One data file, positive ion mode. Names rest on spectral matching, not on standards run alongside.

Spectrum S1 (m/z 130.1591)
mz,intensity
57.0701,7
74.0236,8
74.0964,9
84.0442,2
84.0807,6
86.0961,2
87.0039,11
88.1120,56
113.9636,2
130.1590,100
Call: Ion formula C8H20N+; adduct and structure open. It comes off at 5.9 min.
Peak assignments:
  m/z 130.1590 C8H20N+ precursor
  m/z 88.1120 C5H14N+ (C3H6 lost)
  m/z 74.0964 C4H12N+ (C4H8 lost)
  m/z 57.0701 C4H9+ (C4H11N lost)

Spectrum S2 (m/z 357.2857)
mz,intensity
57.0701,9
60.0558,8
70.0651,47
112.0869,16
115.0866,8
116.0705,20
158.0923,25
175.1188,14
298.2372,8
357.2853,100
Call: [M+H]+, C18H36N4O3, CCCCCCCCCCCC(=O)NC(CCCN=C(N)N)C(=O)O, Arg-C12:0 [level 2] Chain, branch and double-bond positions are not determined. Compound class: Organic acids and derivatives > Carboxylic acids and derivatives. It comes off at 5.9 min.
Peak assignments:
  m/z 357.2853 C18H37N4O3+ precursor
  m/z 298.2372 C17H32NO3+ (CH5N3 lost)
  m/z 175.1188 C6H15N4O2+
  m/z 158.0923 C6H12N3O2+
  m/z 116.0705 C5H10NO2+
  m/z 115.0866 C5H11N2O+
  m/z 112.0869 C5H10N3+
  m/z 70.0651 C4H8N+
  m/z 57.0701 C4H9+

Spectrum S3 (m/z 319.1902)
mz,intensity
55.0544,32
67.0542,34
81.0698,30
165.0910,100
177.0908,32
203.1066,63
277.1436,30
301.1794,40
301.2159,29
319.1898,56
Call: Ion C19H27O4+, likely [M+H]+ of C19H26O4; structure open. It comes off at 5.9 min.
Peak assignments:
  m/z 319.1898 C19H27O4+ precursor
  m/z 301.1794 C19H25O3+ (H2O lost)
  m/z 277.1436 C16H21O4+ (C3H6 lost)
  m/z 203.1066 C13H15O2+
  m/z 177.0908 C11H13O2+
  m/z 165.0910 C10H13O2+
  m/z 81.0698 C6H9+
  m/z 67.0542 C5H7+
  m/z 55.0544 C4H7+
Candidates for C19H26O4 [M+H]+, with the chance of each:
  Cc1c(C)c2c(c(C)c1O)C=CC(C)(CCCC(C)C(=O)O)O2 (in silico): 0.12
  other: 0.88

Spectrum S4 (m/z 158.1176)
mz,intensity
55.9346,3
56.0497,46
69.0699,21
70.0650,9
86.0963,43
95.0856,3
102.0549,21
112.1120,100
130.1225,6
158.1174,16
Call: Ion C8H16NO2+, likely [M+H]+ of C8H15NO2; structure open. It comes off at 5.9 min.
Peak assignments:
  m/z 158.1174 C8H16NO2+ precursor
  m/z 130.1225 C7H16NO+ (CO lost)
  m/z 112.1120 C7H14N+ (CH2O2 lost)
  m/z 102.0549 C4H8NO2+ (C4H8 lost)
  m/z 86.0963 C5H12N+ (C3H4O2 lost)
  m/z 70.0650 C4H8N+ (C4H8O2 lost)
  m/z 69.0699 C5H9+ (C3H7NO2 lost)
  m/z 56.0497 C3H6N+
Candidates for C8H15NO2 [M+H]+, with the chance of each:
  2-(ethenylamino)-4-methylpentanoic acid, C=CNC(CC(C)C)C(=O)O: 0.13
  2-methyl-4-(2-methylpropyl)-1,3-oxazolidin-5-one, CC(C)CC1NC(C)OC1=O: 0.04
  other: 0.83

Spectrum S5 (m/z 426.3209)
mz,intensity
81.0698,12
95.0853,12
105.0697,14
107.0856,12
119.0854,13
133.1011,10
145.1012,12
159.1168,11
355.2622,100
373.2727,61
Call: [M+NH4]+ of cholic acid (C24H40O5); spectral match. C1C(O)CCC2(C)C1CC(O)C1C2CC(O)C2(C)C(C(C)CCC(=O)O)CCC12. Compound class: Lipids and lipid-like molecules > Steroids and steroid derivatives. It comes off at 5.9 min.
Peak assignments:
  m/z 373.2727 C24H37O3+ (2 H2O + NH3 lost)
  m/z 355.2622 C24H35O2+ (H9NO3 lost)
  m/z 159.1168 C12H15+
  m/z 145.1012 C11H13+
  m/z 133.1011 C10H13+
  m/z 119.0854 C9H11+
  m/z 107.0856 C8H11+
  m/z 105.0697 C8H9+
  m/z 95.0853 C7H11+
  m/z 81.0698 C6H9+

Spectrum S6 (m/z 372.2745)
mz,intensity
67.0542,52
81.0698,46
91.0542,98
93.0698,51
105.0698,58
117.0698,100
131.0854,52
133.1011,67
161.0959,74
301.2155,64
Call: Ion C20H38NO5+, likely [M+NH4]+ of C20H34O5; structure open. Likely class: Fatty Acyls. It comes off at 5.9 min.
Peak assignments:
  m/z 301.2155 C20H29O2+ (H9NO3 lost)
  m/z 161.0959 C11H13O+
  m/z 133.1011 C10H13+
  m/z 131.0854 C10H11+
  m/z 117.0698 C9H9+
  m/z 105.0698 C8H9+
  m/z 93.0698 C7H9+
  m/z 91.0542 C7H7+
  m/z 81.0698 C6H9+
  m/z 67.0542 C5H7+
Candidates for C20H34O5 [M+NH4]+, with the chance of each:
  13,14-dihydro-15-keto-PGF2alpha (LMFA03010027), CCCCCC(=O)CCC1C(O)CC(O)C1CC=CCCCC(=O)O: 0.36
  other: 0.64

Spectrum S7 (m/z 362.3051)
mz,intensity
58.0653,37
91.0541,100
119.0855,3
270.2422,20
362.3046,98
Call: Ion formula C23H40NO2+; adduct and structure open. Likely class: Benzene and substituted derivatives. It comes off at 5.9 min.
Peak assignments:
  m/z 362.3046 C23H40NO2+ precursor
  m/z 270.2422 C16H32NO2+ (C7H8 lost)
  m/z 91.0541 C7H7+
  m/z 58.0653 C3H8N+

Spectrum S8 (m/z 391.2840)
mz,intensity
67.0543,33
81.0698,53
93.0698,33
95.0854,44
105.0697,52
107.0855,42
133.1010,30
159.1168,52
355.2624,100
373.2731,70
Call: cholic acid, C24H40O5, [M+H-H2O]+, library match (level 2). SMILES CC(CCC(=O)O)C1CCC2C3C(O)CC4CC(O)CCC4(C)C3CC(O)C12C. It comes off at 5.9 min.
Peak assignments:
  m/z 373.2731 C24H37O3+ (H2O lost)
  m/z 355.2624 C24H35O2+ (2 H2O lost)
  m/z 159.1168 C12H15+
  m/z 133.1010 C10H13+
  m/z 107.0855 C8H11+
  m/z 105.0697 C8H9+
  m/z 95.0854 C7H11+
  m/z 93.0698 C7H9+
  m/z 81.0698 C6H9+
  m/z 67.0543 C5H7+

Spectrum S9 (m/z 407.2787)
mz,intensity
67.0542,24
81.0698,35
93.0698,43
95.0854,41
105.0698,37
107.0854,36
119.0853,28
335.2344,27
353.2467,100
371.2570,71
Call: Ion C24H39O5+, likely [M+H]+ of C24H38O5; structure open. Likely class: Steroids and steroid derivatives. It comes off at 6.0 min.
Peak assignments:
  m/z 371.2570 C24H35O3+ (2 H2O lost)
  m/z 353.2467 C24H33O2+ (3 H2O lost)
  m/z 119.0853 C9H11+
  m/z 107.0854 C8H11+
  m/z 105.0698 C8H9+
  m/z 95.0854 C7H11+
  m/z 93.0698 C7H9+
  m/z 81.0698 C6H9+
  m/z 67.0542 C5H7+
Candidates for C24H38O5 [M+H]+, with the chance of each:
  CC(CCC(=O)O)C1CCC2C3C(=O)C(O)C4CC(O)CCC4(C)C3CCC12C: 0.14
  3alpha,12beta-Dihydroxy-11-oxo-5beta-cholan-24-oic Acid, CC(CCC(=O)O)C1CCC2C3CCC4CC(O)CCC4(C)C3C(=O)C(O)C12C: 0.06
  7-Ketodeoxycholic acid, CC(CCC(=O)O)C1CCC2C3C(=O)CC4CC(O)CCC4(C)C3CC(O)C12C: 0.04
  CC(CCC(=O)O)C1CCC2C3CCC4CC(O)CCC4(C)C3CC(=O)OC12C: 0.04
  other: 0.72

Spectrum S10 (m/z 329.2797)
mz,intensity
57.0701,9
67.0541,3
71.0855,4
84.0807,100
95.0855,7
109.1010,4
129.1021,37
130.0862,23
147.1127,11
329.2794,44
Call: [M+H]+, C18H36N2O3, C(CCCC)CCCCCCC(=O)NC(CCCCN)C(=O)O, Lys-C12:0 [level 2] The spectrum does not place double bonds or branches. It comes off at 6.0 min.
Peak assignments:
  m/z 329.2794 C18H37N2O3+ precursor
  m/z 147.1127 C6H15N2O2+
  m/z 130.0862 C6H12NO2+
  m/z 129.1021 C6H13N2O+
  m/z 109.1010 C8H13+
  m/z 95.0855 C7H11+
  m/z 84.0807 C5H10N+
  m/z 71.0855 C5H11+
  m/z 67.0541 C5H7+
  m/z 57.0701 C4H9+

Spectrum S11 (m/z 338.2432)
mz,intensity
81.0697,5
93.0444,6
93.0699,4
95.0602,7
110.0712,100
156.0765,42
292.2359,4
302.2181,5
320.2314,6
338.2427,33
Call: C18H31N3O3, [M+H]+, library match (level 2). SMILES CCCCCCCCCCCC(=O)NC(Cc1c[nH]cn1)C(=O)O The spectrum does not separate it from His-C12:0. It comes off at 6.0 min.
Peak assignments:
  m/z 338.2427 C18H32N3O3+ precursor
  m/z 156.0765 C6H10N3O2+
  m/z 110.0712 C5H8N3+
  m/z 95.0602 C5H7N2+
  m/z 93.0444 C5H5N2+
  m/z 81.0697 C6H9+

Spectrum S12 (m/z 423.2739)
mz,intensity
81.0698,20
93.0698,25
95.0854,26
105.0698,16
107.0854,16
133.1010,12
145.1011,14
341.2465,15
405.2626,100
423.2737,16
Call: Ion formula C24H39O6+; adduct and structure open. It comes off at 6.0 min.
Peak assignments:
  m/z 423.2737 C24H39O6+ precursor
  m/z 405.2626 C24H37O5+ (H2O lost)
  m/z 341.2465 C23H33O2+ (CH6O4 lost)
  m/z 145.1011 C11H13+
  m/z 133.1010 C10H13+
  m/z 107.0854 C8H11+
  m/z 105.0698 C8H9+
  m/z 95.0854 C7H11+
  m/z 93.0698 C7H9+
  m/z 81.0698 C6H9+

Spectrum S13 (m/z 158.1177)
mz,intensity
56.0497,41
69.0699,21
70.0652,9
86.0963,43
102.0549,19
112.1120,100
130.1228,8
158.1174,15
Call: Ion C8H16NO2+, likely [M+H]+ of C8H15NO2; structure open. It comes off at 6.0 min.
Peak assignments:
  m/z 158.1174 C8H16NO2+ precursor
  m/z 130.1228 C7H16NO+ (CO lost)
  m/z 112.1120 C7H14N+ (CH2O2 lost)
  m/z 102.0549 C4H8NO2+ (C4H8 lost)
  m/z 86.0963 C5H12N+ (C3H4O2 lost)
  m/z 70.0652 C4H8N+ (C4H8O2 lost)
  m/z 69.0699 C5H9+ (C3H7NO2 lost)
  m/z 56.0497 C3H6N+
Candidates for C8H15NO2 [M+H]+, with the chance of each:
  2-(ethenylamino)-4-methylpentanoic acid, C=CNC(CC(C)C)C(=O)O: 0.13
  2-methyl-4-(2-methylpropyl)-1,3-oxazolidin-5-one, CC(C)CC1NC(C)OC1=O: 0.04
  other: 0.83

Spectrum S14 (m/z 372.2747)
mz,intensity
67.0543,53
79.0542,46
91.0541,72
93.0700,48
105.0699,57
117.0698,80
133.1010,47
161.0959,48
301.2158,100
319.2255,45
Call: Ion C20H38NO5+, likely [M+NH4]+ of C20H34O5; structure open. Likely class: Fatty Acyls. It comes off at 6.0 min.
Peak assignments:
  m/z 319.2255 C20H31O3+ (2 H2O + NH3 lost)
  m/z 301.2158 C20H29O2+ (H9NO3 lost)
  m/z 161.0959 C11H13O+
  m/z 133.1010 C10H13+
  m/z 117.0698 C9H9+
  m/z 105.0699 C8H9+
  m/z 93.0700 C7H9+
  m/z 91.0541 C7H7+
  m/z 79.0542 C6H7+
  m/z 67.0543 C5H7+
Candidates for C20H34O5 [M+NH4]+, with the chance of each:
  13,14-dihydro-15-keto-PGF2alpha (LMFA03010027), CCCCCC(=O)CCC1C(O)CC(O)C1CC=CCCCC(=O)O: 0.36
  other: 0.64

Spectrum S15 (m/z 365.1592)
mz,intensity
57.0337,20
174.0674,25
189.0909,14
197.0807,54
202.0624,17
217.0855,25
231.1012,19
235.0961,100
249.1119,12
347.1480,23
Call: Ion formula C19H25O7+; adduct and structure open. It comes off at 6.0 min.
Peak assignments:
  m/z 347.1480 C19H23O6+ (H2O lost)
  m/z 249.1119 C14H17O4+
  m/z 235.0961 C13H15O4+
  m/z 231.1012 C14H15O3+
  m/z 217.0855 C13H13O3+
  m/z 202.0624 C12H10O3+•
  m/z 197.0807 C10H13O4+
  m/z 189.0909 C12H13O2+
  m/z 174.0674 C11H10O2+•
  m/z 57.0337 C3H5O+

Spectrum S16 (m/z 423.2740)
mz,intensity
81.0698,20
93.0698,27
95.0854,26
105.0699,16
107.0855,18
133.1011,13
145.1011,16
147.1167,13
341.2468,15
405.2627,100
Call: Ion formula C24H39O6+; adduct and structure open. It comes off at 6.0 min.
Peak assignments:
  m/z 405.2627 C24H37O5+ (H2O lost)
  m/z 341.2468 C23H33O2+ (CH6O4 lost)
  m/z 147.1167 C11H15+
  m/z 145.1011 C11H13+
  m/z 133.1011 C10H13+
  m/z 107.0855 C8H11+
  m/z 105.0699 C8H9+
  m/z 95.0854 C7H11+
  m/z 93.0698 C7H9+
  m/z 81.0698 C6H9+

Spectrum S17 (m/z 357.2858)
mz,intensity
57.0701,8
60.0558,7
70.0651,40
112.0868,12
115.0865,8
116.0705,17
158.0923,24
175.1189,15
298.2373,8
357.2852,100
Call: Putatively Arg-C12:0 (C18H36N4O3, [M+H]+): CCCCCCCCCCCC(=O)NC(CCCN=C(N)N)C(=O)O Branching and double-bond position are not determined by this spectrum. Belongs to Carboxylic acids and derivatives. It comes off at 6.0 min.
Peak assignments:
  m/z 357.2852 C18H37N4O3+ precursor
  m/z 298.2373 C17H32NO3+ (CH5N3 lost)
  m/z 175.1189 C6H15N4O2+
  m/z 158.0923 C6H12N3O2+
  m/z 116.0705 C5H10NO2+
  m/z 115.0865 C5H11N2O+
  m/z 112.0868 C5H10N3+
  m/z 70.0651 C4H8N+
  m/z 57.0701 C4H9+

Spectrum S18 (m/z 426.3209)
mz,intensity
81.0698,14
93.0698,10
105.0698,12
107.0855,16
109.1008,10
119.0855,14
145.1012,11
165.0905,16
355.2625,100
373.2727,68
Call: cholic acid, C24H40O5, [M+NH4]+, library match (level 2). SMILES C12(C)C(O)CC3C(C(O)CC4CC(O)CCC43C)C1CCC2C(C)CCC(=O)O. It comes off at 6.0 min.
Peak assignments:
  m/z 373.2727 C24H37O3+ (2 H2O + NH3 lost)
  m/z 355.2625 C24H35O2+ (H9NO3 lost)
  m/z 145.1012 C11H13+
  m/z 119.0855 C9H11+
  m/z 109.1008 C8H13+
  m/z 107.0855 C8H11+
  m/z 105.0698 C8H9+
  m/z 93.0698 C7H9+
  m/z 81.0698 C6H9+

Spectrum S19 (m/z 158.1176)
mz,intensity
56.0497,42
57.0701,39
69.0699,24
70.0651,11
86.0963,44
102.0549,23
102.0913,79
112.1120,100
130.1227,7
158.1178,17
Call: Ion C8H16NO2+, likely [M+H]+ of C8H15NO2; structure open. It comes off at 6.0 min.
Peak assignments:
  m/z 158.1178 C8H16NO2+ precursor
  m/z 130.1227 C7H16NO+ (CO lost)
  m/z 112.1120 C7H14N+ (CH2O2 lost)
  m/z 102.0913 C5H12NO+ (C3H4O lost)
  m/z 102.0549 C4H8NO2+ (C4H8 lost)
  m/z 86.0963 C5H12N+ (C3H4O2 lost)
  m/z 70.0651 C4H8N+ (C4H8O2 lost)
  m/z 69.0699 C5H9+ (C3H7NO2 lost)
  m/z 57.0701 C4H9+
  m/z 56.0497 C3H6N+

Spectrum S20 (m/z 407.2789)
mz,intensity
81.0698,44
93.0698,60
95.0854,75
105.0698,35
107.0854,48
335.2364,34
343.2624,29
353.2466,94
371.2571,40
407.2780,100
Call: Ion C24H39O5+, likely [M+H]+ of C24H38O5; structure open. Likely class: Steroids and steroid derivatives. It comes off at 6.1 min.
Peak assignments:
  m/z 407.2780 C24H39O5+ precursor
  m/z 371.2571 C24H35O3+ (2 H2O lost)
  m/z 353.2466 C24H33O2+ (3 H2O lost)
  m/z 343.2624 C23H35O2+ (CH2O2 + H2O lost)
  m/z 335.2364 C24H31O+ (H8O4 lost)
  m/z 107.0854 C8H11+
  m/z 105.0698 C8H9+
  m/z 95.0854 C7H11+
  m/z 93.0698 C7H9+
  m/z 81.0698 C6H9+
Candidates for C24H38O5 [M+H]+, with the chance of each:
  CC(CCC(=O)O)C1CCC2C3C(=O)C(O)C4CC(O)CCC4(C)C3CCC12C: 0.14
  3alpha,12beta-Dihydroxy-11-oxo-5beta-cholan-24-oic Acid, CC(CCC(=O)O)C1CCC2C3CCC4CC(O)CCC4(C)C3C(=O)C(O)C12C: 0.06
  7-Ketodeoxycholic acid, CC(CCC(=O)O)C1CCC2C3C(=O)CC4CC(O)CCC4(C)C3CC(O)C12C: 0.04
  CC(CCC(=O)O)C1CCC2C3CCC4CC(O)CCC4(C)C3CC(=O)OC12C: 0.04
  other: 0.72

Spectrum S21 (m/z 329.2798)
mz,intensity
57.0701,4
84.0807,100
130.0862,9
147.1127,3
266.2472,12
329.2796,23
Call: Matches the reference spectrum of Lauroyl Lysine. Formula C18H36N2O3, ion [M+H]+, structure CCCCCCCCCCCC(=O)NCCCCC(N)C(=O)O. Could also be Lys-C12:0. Compound class: Organic acids and derivatives > Carboxylic acids and derivatives. It comes off at 6.1 min.
Peak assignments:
  m/z 329.2796 C18H37N2O3+ precursor
  m/z 266.2472 C17H32NO+ (CH5NO2 lost)
  m/z 147.1127 C6H15N2O2+
  m/z 130.0862 C6H12NO2+
  m/z 84.0807 C5H10N+

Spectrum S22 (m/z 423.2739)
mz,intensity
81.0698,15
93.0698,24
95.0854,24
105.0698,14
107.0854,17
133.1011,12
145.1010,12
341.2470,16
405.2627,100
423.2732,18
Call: Ion formula C24H39O6+; adduct and structure open. It comes off at 6.1 min.
Peak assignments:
  m/z 423.2732 C24H39O6+ precursor
  m/z 405.2627 C24H37O5+ (H2O lost)
  m/z 341.2470 C23H33O2+ (CH6O4 lost)
  m/z 145.1010 C11H13+
  m/z 133.1011 C10H13+
  m/z 107.0854 C8H11+
  m/z 105.0698 C8H9+
  m/z 95.0854 C7H11+
  m/z 93.0698 C7H9+
  m/z 81.0698 C6H9+

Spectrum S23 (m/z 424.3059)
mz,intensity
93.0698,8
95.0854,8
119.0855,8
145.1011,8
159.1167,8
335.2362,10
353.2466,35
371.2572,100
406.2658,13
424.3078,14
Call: [M+NH4]+, C24H38O5, CC(CCC(=O)O)C1CCC2C3C(O)CC4CC(=O)CCC4(C)C3CC(O)C12C, 3-Dehydrocholic acid [level 2]. Belongs to Lipids and lipid-like molecules / Steroids and steroid derivatives. It comes off at 6.1 min.
Peak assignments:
  m/z 424.3078 C24H42NO5+ precursor
  m/z 371.2572 C24H35O3+ (2 H2O + NH3 lost)
  m/z 353.2466 C24H33O2+ (H9NO3 lost)
  m/z 335.2362 C24H31O+ (H11NO4 lost)
  m/z 159.1167 C12H15+
  m/z 145.1011 C11H13+
  m/z 119.0855 C9H11+
  m/z 95.0854 C7H11+
  m/z 93.0698 C7H9+

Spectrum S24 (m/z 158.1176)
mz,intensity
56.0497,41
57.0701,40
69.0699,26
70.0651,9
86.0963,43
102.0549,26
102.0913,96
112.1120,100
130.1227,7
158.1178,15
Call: Ion C8H16NO2+, likely [M+H]+ of C8H15NO2; structure open. It comes off at 6.1 min.
Peak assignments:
  m/z 158.1178 C8H16NO2+ precursor
  m/z 130.1227 C7H16NO+ (CO lost)
  m/z 112.1120 C7H14N+ (CH2O2 lost)
  m/z 102.0913 C5H12NO+ (C3H4O lost)
  m/z 102.0549 C4H8NO2+ (C4H8 lost)
  m/z 86.0963 C5H12N+ (C3H4O2 lost)
  m/z 70.0651 C4H8N+ (C4H8O2 lost)
  m/z 69.0699 C5H9+ (C3H7NO2 lost)
  m/z 57.0701 C4H9+
  m/z 56.0497 C3H6N+

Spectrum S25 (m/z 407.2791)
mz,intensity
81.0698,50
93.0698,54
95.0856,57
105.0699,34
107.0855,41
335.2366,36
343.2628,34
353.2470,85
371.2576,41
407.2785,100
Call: Ion C24H39O5+, likely [M+H]+ of C24H38O5; structure open. Likely class: Steroids and steroid derivatives. It comes off at 6.1 min.
Peak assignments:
  m/z 407.2785 C24H39O5+ precursor
  m/z 371.2576 C24H35O3+ (2 H2O lost)
  m/z 353.2470 C24H33O2+ (3 H2O lost)
  m/z 343.2628 C23H35O2+ (CH2O2 + H2O lost)
  m/z 335.2366 C24H31O+ (H8O4 lost)
  m/z 107.0855 C8H11+
  m/z 105.0699 C8H9+
  m/z 95.0856 C7H11+
  m/z 93.0698 C7H9+
  m/z 81.0698 C6H9+
Candidates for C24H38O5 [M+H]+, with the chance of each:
  CC(CCC(=O)O)C1CCC2C3C(=O)C(O)C4CC(O)CCC4(C)C3CCC12C: 0.14
  3alpha,12beta-Dihydroxy-11-oxo-5beta-cholan-24-oic Acid, CC(CCC(=O)O)C1CCC2C3CCC4CC(O)CCC4(C)C3C(=O)C(O)C12C: 0.06
  7-Ketodeoxycholic acid, CC(CCC(=O)O)C1CCC2C3C(=O)CC4CC(O)CCC4(C)C3CC(O)C12C: 0.04
  CC(CCC(=O)O)C1CCC2C3CCC4CC(O)CCC4(C)C3CC(=O)OC12C: 0.04
  other: 0.72

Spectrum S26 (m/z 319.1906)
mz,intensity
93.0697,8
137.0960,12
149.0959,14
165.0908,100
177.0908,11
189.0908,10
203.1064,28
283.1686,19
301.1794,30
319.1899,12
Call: Ion formula C19H27O4+; adduct and structure open. It comes off at 6.1 min.
Peak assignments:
  m/z 319.1899 C19H27O4+ precursor
  m/z 301.1794 C19H25O3+ (H2O lost)
  m/z 283.1686 C19H23O2+ (2 H2O lost)
  m/z 203.1064 C13H15O2+
  m/z 189.0908 C12H13O2+
  m/z 177.0908 C11H13O2+
  m/z 165.0908 C10H13O2+
  m/z 149.0959 C10H13O+
  m/z 137.0960 C9H13O+
  m/z 93.0697 C7H9+

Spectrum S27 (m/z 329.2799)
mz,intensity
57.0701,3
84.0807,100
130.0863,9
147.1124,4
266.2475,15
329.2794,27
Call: Putatively Lauroyl Lysine (C18H36N2O3, [M+H]+): CCCCCCCCCCCC(=O)NCCCCC(N)C(=O)O Alternative with the same formula: Lys-C12:0. It comes off at 6.1 min.
Peak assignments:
  m/z 329.2794 C18H37N2O3+ precursor
  m/z 266.2475 C17H32NO+ (CH5NO2 lost)
  m/z 147.1124 C6H15N2O2+
  m/z 130.0863 C6H12NO2+
  m/z 84.0807 C5H10N+

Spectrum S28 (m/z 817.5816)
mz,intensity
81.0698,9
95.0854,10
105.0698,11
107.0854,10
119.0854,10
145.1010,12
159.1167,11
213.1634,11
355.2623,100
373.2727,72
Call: Ion formula C48H81O10+; adduct and structure open. Likely class: Steroids and steroid derivatives. It comes off at 6.2 min.
Peak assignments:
  m/z 373.2727 C24H37O3+
  m/z 355.2623 C24H35O2+
  m/z 213.1634 C16H21+
  m/z 159.1167 C12H15+
  m/z 145.1010 C11H13+
  m/z 119.0854 C9H11+
  m/z 107.0854 C8H11+
  m/z 105.0698 C8H9+
  m/z 95.0854 C7H11+
  m/z 81.0698 C6H9+
Candidates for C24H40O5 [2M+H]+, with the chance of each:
  cholic acid, CC(CCC(=O)O)C1CCC2C3C(O)CC4CC(O)CCC4(C)C3CC(O)C12C: 0.30
  other: 0.70

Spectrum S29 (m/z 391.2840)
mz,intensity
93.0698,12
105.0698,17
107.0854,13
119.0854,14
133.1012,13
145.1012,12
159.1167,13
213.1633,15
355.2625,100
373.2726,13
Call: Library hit: cholic acid; C24H40O5; [M+H-H2O]+; CC(CCC(=O)O)C1CCC2C3C(O)CC4CC(O)CCC4(C)C3CC(O)C12C. It comes off at 6.2 min.
Peak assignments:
  m/z 373.2726 C24H37O3+ (H2O lost)
  m/z 355.2625 C24H35O2+ (2 H2O lost)
  m/z 213.1633 C16H21+
  m/z 159.1167 C12H15+
  m/z 145.1012 C11H13+
  m/z 133.1012 C10H13+
  m/z 119.0854 C9H11+
  m/z 107.0854 C8H11+
  m/z 105.0698 C8H9+
  m/z 93.0698 C7H9+

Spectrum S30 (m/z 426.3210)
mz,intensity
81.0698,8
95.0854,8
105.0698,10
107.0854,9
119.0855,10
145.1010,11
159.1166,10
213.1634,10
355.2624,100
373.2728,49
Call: C24H40O5, seen as [M+NH4]+. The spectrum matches cholic acid, CC(CCC(=O)O)C1CCC2C3C(O)CC4CC(O)CCC4(C)C3CC(O)C12C (MSI level 2). (Steroids and steroid derivatives). It comes off at 6.2 min.
Peak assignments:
  m/z 373.2728 C24H37O3+ (2 H2O + NH3 lost)
  m/z 355.2624 C24H35O2+ (H9NO3 lost)
  m/z 213.1634 C16H21+
  m/z 159.1166 C12H15+
  m/z 145.1010 C11H13+
  m/z 119.0855 C9H11+
  m/z 107.0854 C8H11+
  m/z 105.0698 C8H9+
  m/z 95.0854 C7H11+
  m/z 81.0698 C6H9+

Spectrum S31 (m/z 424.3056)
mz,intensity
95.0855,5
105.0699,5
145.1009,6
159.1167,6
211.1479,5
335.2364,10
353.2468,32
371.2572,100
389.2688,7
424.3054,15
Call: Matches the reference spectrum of 3-Dehydrocholic acid. Formula C24H38O5, ion [M+NH4]+, structure CC(CCC(=O)O)C1CCC2C3C(O)CC4CC(=O)CCC4(C)C3CC(O)C12C. Belongs to Steroids and steroid derivatives. It comes off at 6.2 min.
Peak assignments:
  m/z 424.3054 C24H42NO5+ precursor
  m/z 371.2572 C24H35O3+ (2 H2O + NH3 lost)
  m/z 353.2468 C24H33O2+ (H9NO3 lost)
  m/z 335.2364 C24H31O+ (H11NO4 lost)
  m/z 211.1479 C16H19+
  m/z 159.1167 C12H15+
  m/z 145.1009 C11H13+
  m/z 105.0699 C8H9+
  m/z 95.0855 C7H11+

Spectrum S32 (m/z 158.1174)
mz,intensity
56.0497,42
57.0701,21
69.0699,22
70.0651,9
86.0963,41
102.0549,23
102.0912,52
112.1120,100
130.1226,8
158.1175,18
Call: Ion C8H16NO2+, likely [M+H]+ of C8H15NO2; structure open. It comes off at 6.2 min.
Peak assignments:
  m/z 158.1175 C8H16NO2+ precursor
  m/z 130.1226 C7H16NO+ (CO lost)
  m/z 112.1120 C7H14N+ (CH2O2 lost)
  m/z 102.0912 C5H12NO+ (C3H4O lost)
  m/z 102.0549 C4H8NO2+ (C4H8 lost)
  m/z 86.0963 C5H12N+ (C3H4O2 lost)
  m/z 70.0651 C4H8N+ (C4H8O2 lost)
  m/z 69.0699 C5H9+ (C3H7NO2 lost)
  m/z 57.0701 C4H9+
  m/z 56.0497 C3H6N+

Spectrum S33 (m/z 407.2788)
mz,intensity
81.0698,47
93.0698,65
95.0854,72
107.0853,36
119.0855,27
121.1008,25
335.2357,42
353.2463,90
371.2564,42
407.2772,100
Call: Ion C24H39O5+, likely [M+H]+ of C24H38O5; structure open. Likely class: Steroids and steroid derivatives. It comes off at 6.2 min.
Peak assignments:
  m/z 407.2772 C24H39O5+ precursor
  m/z 371.2564 C24H35O3+ (2 H2O lost)
  m/z 353.2463 C24H33O2+ (3 H2O lost)
  m/z 335.2357 C24H31O+ (H8O4 lost)
  m/z 121.1008 C9H13+
  m/z 119.0855 C9H11+
  m/z 107.0853 C8H11+
  m/z 95.0854 C7H11+
  m/z 93.0698 C7H9+
  m/z 81.0698 C6H9+
Candidates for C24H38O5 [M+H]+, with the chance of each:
  CC(CCC(=O)O)C1CCC2C3C(=O)C(O)C4CC(O)CCC4(C)C3CCC12C: 0.14
  3alpha,12beta-Dihydroxy-11-oxo-5beta-cholan-24-oic Acid, CC(CCC(=O)O)C1CCC2C3CCC4CC(O)CCC4(C)C3C(=O)C(O)C12C: 0.06
  7-Ketodeoxycholic acid, CC(CCC(=O)O)C1CCC2C3C(=O)CC4CC(O)CCC4(C)C3CC(O)C12C: 0.04
  CC(CCC(=O)O)C1CCC2C3CCC4CC(O)CCC4(C)C3CC(=O)OC12C: 0.04
  other: 0.72

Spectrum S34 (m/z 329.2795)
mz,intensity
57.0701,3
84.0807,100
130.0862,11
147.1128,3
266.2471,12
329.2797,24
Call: Lauroyl Lysine, C18H36N2O3, [M+H]+, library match (level 2). SMILES CCCCCCCCCCCC(=O)NCCCCC(N)C(=O)O Ambiguous: Lys-C12:0 fits too. (Carboxylic acids and derivatives). It comes off at 6.2 min.
Peak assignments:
  m/z 329.2797 C18H37N2O3+ precursor
  m/z 266.2471 C17H32NO+ (CH5NO2 lost)
  m/z 147.1128 C6H15N2O2+
  m/z 130.0862 C6H12NO2+
  m/z 84.0807 C5H10N+

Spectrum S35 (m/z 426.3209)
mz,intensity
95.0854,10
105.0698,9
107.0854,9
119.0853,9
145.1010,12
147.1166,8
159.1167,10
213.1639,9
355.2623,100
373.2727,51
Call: C24H40O5, seen as [M+NH4]+. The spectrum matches cholic acid, CC(CCC(=O)O)C1CCC2C3C(O)CC4CC(O)CCC4(C)C3CC(O)C12C (MSI level 2). Belongs to Steroids and steroid derivatives. It comes off at 6.2 min.
Peak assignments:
  m/z 373.2727 C24H37O3+ (2 H2O + NH3 lost)
  m/z 355.2623 C24H35O2+ (H9NO3 lost)
  m/z 213.1639 C16H21+
  m/z 159.1167 C12H15+
  m/z 147.1166 C11H15+
  m/z 145.1010 C11H13+
  m/z 119.0853 C9H11+
  m/z 107.0854 C8H11+
  m/z 105.0698 C8H9+
  m/z 95.0854 C7H11+

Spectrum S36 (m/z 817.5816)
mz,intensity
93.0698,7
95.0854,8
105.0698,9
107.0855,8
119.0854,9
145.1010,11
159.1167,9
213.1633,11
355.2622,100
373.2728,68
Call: Ion formula C48H81O10+; adduct and structure open. Likely class: Steroids and steroid derivatives. It comes off at 6.2 min.
Peak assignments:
  m/z 373.2728 C24H37O3+
  m/z 355.2622 C24H35O2+
  m/z 213.1633 C16H21+
  m/z 159.1167 C12H15+
  m/z 145.1010 C11H13+
  m/z 119.0854 C9H11+
  m/z 107.0855 C8H11+
  m/z 105.0698 C8H9+
  m/z 95.0854 C7H11+
  m/z 93.0698 C7H9+
Candidates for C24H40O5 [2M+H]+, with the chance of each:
  cholic acid, CC(CCC(=O)O)C1CCC2C3C(O)CC4CC(O)CCC4(C)C3CC(O)C12C: 0.30
  other: 0.70

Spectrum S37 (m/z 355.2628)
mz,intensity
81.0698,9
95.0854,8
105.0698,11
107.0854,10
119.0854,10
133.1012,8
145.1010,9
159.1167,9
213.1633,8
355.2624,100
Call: Ion formula C24H35O2+; adduct and structure open. Likely class: Steroids and steroid derivatives. Possibly formed in the source. It comes off at 6.2 min.
Peak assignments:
  m/z 355.2624 C24H35O2+ precursor
  m/z 213.1633 C16H21+
  m/z 159.1167 C12H15+
  m/z 145.1010 C11H13+
  m/z 133.1012 C10H13+
  m/z 119.0854 C9H11+
  m/z 107.0854 C8H11+
  m/z 105.0698 C8H9+
  m/z 95.0854 C7H11+
  m/z 81.0698 C6H9+

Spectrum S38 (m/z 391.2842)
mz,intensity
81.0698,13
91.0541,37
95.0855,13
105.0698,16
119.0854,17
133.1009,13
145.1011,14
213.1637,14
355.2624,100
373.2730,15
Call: Putatively cholic acid (C24H40O5, [M+H-H2O]+): CC(CCC(=O)O)C1CCC2C3C(O)CC4CC(O)CCC4(C)C3CC(O)C12C. It comes off at 6.2 min.
Peak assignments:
  m/z 373.2730 C24H37O3+ (H2O lost)
  m/z 355.2624 C24H35O2+ (2 H2O lost)
  m/z 213.1637 C16H21+
  m/z 145.1011 C11H13+
  m/z 133.1009 C10H13+
  m/z 119.0854 C9H11+
  m/z 105.0698 C8H9+
  m/z 95.0855 C7H11+
  m/z 91.0541 C7H7+
  m/z 81.0698 C6H9+

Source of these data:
Source: Mus musculus
MS platform: Q Exactive
Dataset: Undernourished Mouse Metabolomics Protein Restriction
